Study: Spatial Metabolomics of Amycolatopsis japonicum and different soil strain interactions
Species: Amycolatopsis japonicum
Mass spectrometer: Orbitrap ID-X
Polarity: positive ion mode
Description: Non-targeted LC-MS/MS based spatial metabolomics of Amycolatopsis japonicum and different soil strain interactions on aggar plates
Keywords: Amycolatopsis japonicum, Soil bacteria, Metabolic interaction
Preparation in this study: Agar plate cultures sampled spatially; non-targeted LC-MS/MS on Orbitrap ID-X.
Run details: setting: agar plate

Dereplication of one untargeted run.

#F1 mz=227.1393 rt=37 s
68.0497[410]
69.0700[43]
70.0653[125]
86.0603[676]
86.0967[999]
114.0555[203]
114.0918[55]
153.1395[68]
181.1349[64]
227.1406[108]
Formula C11H18N2O3, ion [M+H]+. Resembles cyclo(L-Leu-L-4-Hyp) (CC(C)CC1NC(=O)C2CC(O)CN2C1=O) but not peak for peak; possibly an isomer. Belongs to Carboxylic acids and derivatives.
Annotated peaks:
  68.0497 = C4H6N+
  86.0603 = C4H8NO+
  86.0967 = C5H12N+
  114.0555 = C5H8NO2+
  114.0918 = C6H12NO+
  227.1406 = C11H19N2O3+ (precursor)

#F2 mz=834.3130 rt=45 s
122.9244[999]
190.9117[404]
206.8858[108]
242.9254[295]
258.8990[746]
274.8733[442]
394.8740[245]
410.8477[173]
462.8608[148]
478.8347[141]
Unassigned.

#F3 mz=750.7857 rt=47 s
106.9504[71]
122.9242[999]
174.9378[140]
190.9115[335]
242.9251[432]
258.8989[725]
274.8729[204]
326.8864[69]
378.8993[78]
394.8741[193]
No annotation.

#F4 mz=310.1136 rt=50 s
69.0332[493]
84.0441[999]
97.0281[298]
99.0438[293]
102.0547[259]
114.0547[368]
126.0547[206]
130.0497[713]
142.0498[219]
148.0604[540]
Ion C11H20NO9+, likely [M+H]+ of C11H19NO9; structure open. Likely class: Carboxylic acids and derivatives.
Structure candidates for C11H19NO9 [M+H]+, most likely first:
  O=C(O)CCC(NCC(=O)C(O)C(O)C(O)CO)C(=O)O (0.35)
  something else (0.65)
Annotated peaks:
  69.0332 = C4H5O+
  84.0441 = C4H6NO+
  97.0281 = C5H5O2+
  99.0438 = C5H7O2+
  102.0547 = C4H8NO2+
  114.0547 = C5H8NO2+
  126.0547 = C6H8NO2+
  130.0497 = C5H8NO3+
  142.0498 = C6H8NO3+
  148.0604 = C5H10NO4+

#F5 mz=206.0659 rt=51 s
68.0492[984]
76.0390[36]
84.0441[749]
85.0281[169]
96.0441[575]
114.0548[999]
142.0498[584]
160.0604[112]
Ion C7H12NO6+, likely [M+H]+ of C7H11NO6; structure open.
Structure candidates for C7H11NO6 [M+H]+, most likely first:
  2-(carboxymethylamino)pentanedioic acid, O=C(O)CCC(NCC(=O)O)C(=O)O (0.49)
  something else (0.51)
Annotated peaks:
  68.0492 = C4H6N+
  84.0441 = C4H6NO+
  85.0281 = C4H5O2+
  96.0441 = C5H6NO+
  114.0548 = C5H8NO2+ loss of C2H4O4
  142.0498 = C6H8NO3+ loss of CH2O2 + H2O
  160.0604 = C6H10NO4+ loss of CH2O2

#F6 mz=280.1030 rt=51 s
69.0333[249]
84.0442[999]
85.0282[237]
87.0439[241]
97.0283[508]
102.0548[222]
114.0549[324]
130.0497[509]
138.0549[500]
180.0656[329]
Ion C10H18NO8+, likely [M+H]+ of C10H17NO8; structure open. Likely class: Carboxylic acids and derivatives.
Annotated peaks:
  69.0333 = C4H5O+
  84.0442 = C4H6NO+
  85.0282 = C4H5O2+
  87.0439 = C4H7O2+
  97.0283 = C5H5O2+
  102.0548 = C4H8NO2+
  114.0549 = C5H8NO2+
  130.0497 = C5H8NO3+
  138.0549 = C7H8NO2+
  180.0656 = C9H10NO3+

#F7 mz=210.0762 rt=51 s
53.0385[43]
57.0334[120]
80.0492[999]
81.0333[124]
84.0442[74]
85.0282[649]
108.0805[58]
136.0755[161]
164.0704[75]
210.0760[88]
Composition C10H12NO4+; not identified further.
Annotated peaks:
  53.0385 = C4H5+
  57.0334 = C3H5O+
  80.0492 = C5H6N+
  81.0333 = C5H5O+
  84.0442 = C4H6NO+
  85.0282 = C4H5O2+
  108.0805 = C7H10N+
  136.0755 = C8H10NO+ loss of C2H2O3
  164.0704 = C9H10NO2+ loss of CH2O2
  210.0760 = C10H12NO4+ (precursor)

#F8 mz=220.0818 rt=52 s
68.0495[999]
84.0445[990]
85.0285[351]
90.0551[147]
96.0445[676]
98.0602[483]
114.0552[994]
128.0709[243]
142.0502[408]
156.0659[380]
Ion C8H14NO6+, likely [M+H]+ of C8H13NO6; structure open.
Structure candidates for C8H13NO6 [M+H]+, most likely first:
  2-[(2-methoxyacetyl)amino]pentanedioic acid, COCC(=O)NC(CCC(=O)O)C(=O)O (0.37)
  something else (0.63)
Annotated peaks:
  68.0495 = C4H6N+
  84.0445 = C4H6NO+
  85.0285 = C4H5O2+
  90.0551 = C3H8NO2+
  96.0445 = C5H6NO+
  98.0602 = C5H8NO+
  114.0552 = C5H8NO2+
  128.0709 = C6H10NO2+ loss of C2H4O4
  142.0502 = C6H8NO3+ loss of C2H6O3
  156.0659 = C7H10NO3+ loss of CH2O2 + H2O

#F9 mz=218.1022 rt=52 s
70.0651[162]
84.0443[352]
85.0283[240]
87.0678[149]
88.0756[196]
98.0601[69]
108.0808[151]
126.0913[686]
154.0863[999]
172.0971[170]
Ion C9H16NO5+, likely [M+H]+ of C9H15NO5; structure open. Likely class: Carboxylic acids and derivatives.
Structure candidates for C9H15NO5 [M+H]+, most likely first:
  CC(=O)C(C)NC(CCC(=O)O)C(=O)O (in silico) (0.18)
  something else (0.82)
Annotated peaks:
  70.0651 = C4H8N+
  84.0443 = C4H6NO+
  85.0283 = C4H5O2+
  88.0756 = C4H10NO+
  98.0601 = C5H8NO+
  108.0808 = C7H10N+
  126.0913 = C7H12NO+ loss of C2H4O4
  154.0863 = C8H12NO2+ loss of CH2O2 + H2O
  172.0971 = C8H14NO3+ loss of CH2O2

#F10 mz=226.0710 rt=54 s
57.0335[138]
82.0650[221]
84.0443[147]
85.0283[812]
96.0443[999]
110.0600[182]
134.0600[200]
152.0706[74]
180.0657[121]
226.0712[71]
Composition C10H12NO5+; not identified further.
Annotated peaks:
  57.0335 = C3H5O+
  82.0650 = C5H8N+
  84.0443 = C4H6NO+
  85.0283 = C4H5O2+
  96.0443 = C5H6NO+
  110.0600 = C6H8NO+
  134.0600 = C8H8NO+ loss of C2H4O4
  152.0706 = C8H10NO2+ loss of C2H2O3
  180.0657 = C9H10NO3+ loss of CH2O2
  226.0712 = C10H12NO5+ (precursor)

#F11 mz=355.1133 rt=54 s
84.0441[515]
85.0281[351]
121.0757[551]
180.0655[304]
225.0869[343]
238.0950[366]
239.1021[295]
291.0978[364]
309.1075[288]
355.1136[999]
Tentative composition C15H19N2O8+.
Annotated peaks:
  84.0441 = C4H6NO+
  85.0281 = C4H5O2+
  121.0757 = C7H9N2+
  180.0655 = C9H10NO3+
  225.0869 = C10H13N2O4+
  238.0950 = C11H14N2O4+•
  239.1021 = C11H15N2O4+
  291.0978 = C14H15N2O5+ loss of CH2O2 + H2O
  309.1075 = C14H17N2O6+ loss of CH2O2
  355.1136 = C15H19N2O8+ (precursor)

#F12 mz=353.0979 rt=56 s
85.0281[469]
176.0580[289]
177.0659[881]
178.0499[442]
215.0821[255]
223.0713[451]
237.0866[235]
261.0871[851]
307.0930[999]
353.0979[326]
Composition C15H17N2O8+; not identified further.
Annotated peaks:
  85.0281 = C4H5O2+
  176.0580 = C9H8N2O2+•
  177.0659 = C9H9N2O2+
  178.0499 = C9H8NO3+
  215.0821 = C12H11N2O2+
  223.0713 = C10H11N2O4+
  237.0866 = C11H13N2O4+
  261.0871 = C13H13N2O4+ loss of C2H4O4
  307.0930 = C14H15N2O6+ loss of CH2O2
  353.0979 = C15H17N2O8+ (precursor)
